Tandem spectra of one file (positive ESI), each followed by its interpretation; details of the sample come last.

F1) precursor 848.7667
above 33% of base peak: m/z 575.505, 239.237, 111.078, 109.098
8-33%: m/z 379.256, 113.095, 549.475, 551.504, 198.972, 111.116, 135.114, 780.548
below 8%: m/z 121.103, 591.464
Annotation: Ion formula C53H102NO6+; adduct and structure open. Confidence 1.00. RT = 22.9 min.
Annotated peaks: 575.505 = C37H67O4+; 551.504 = C35H67O4+; 239.237 = C16H31O+; 113.095 = C7H13O+; 111.116 = C8H15+

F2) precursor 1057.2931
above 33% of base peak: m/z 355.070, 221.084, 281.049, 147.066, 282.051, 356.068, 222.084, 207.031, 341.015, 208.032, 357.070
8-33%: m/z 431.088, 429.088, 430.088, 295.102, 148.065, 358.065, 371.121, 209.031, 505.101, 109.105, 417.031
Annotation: No confident match or formula. RT = 26.5 min

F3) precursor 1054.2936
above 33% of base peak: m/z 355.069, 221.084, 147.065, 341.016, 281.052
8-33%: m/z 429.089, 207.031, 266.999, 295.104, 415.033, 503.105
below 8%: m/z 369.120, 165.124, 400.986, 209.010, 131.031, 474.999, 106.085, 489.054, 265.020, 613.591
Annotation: Not annotated. RT = 23.2 min

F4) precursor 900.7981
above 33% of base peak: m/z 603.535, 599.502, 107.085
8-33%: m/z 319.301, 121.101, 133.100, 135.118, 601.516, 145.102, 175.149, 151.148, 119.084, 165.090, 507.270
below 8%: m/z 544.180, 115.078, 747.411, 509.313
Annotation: Level 3: TG 54:4 | C57H102O6 | [M+NH4]+. RT = 25.4 min.
Annotated peaks: 603.535 = C39H71O4+; 601.516 = C39H69O4+; 599.502 = C39H67O4+; 319.301 = C22H39O+; 175.149 = C13H19+; 165.090 = C10H13O2+; 151.148 = C11H19+; 145.102 = C11H13+; 133.100 = C10H13+; 121.101 = C9H13+; 119.084 = C9H11+; 107.085 = C8H11+

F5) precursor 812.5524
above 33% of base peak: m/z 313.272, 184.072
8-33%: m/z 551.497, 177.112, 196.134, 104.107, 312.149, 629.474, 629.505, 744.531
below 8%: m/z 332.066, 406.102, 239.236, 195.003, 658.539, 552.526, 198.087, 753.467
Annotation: The ion is best explained as C41H82NO12S+. RT = 27.0 min.
Annotated peaks: 744.531 = C37H78NO11S+ (loss of C4H4O); 658.539 = C38H76NO5S+; 551.497 = C35H67O4+; 406.102 = C12H24NO12S+; 313.272 = C19H37O3+; 312.149 = C12H26NO6S+; 239.236 = C16H31O+; 104.107 = C5H14NO+

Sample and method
Species: Oldenlandia diffusa
MS platform: 6545 Q-TOF LC/MS
Preparation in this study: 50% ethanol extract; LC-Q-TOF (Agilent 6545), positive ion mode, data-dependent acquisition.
Run details: extract: 50% ethanol; material: herbal medicine (traditional Chinese medicine) extract
Dataset: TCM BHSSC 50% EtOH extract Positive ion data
Tags: TCM, 50% EtOH extract
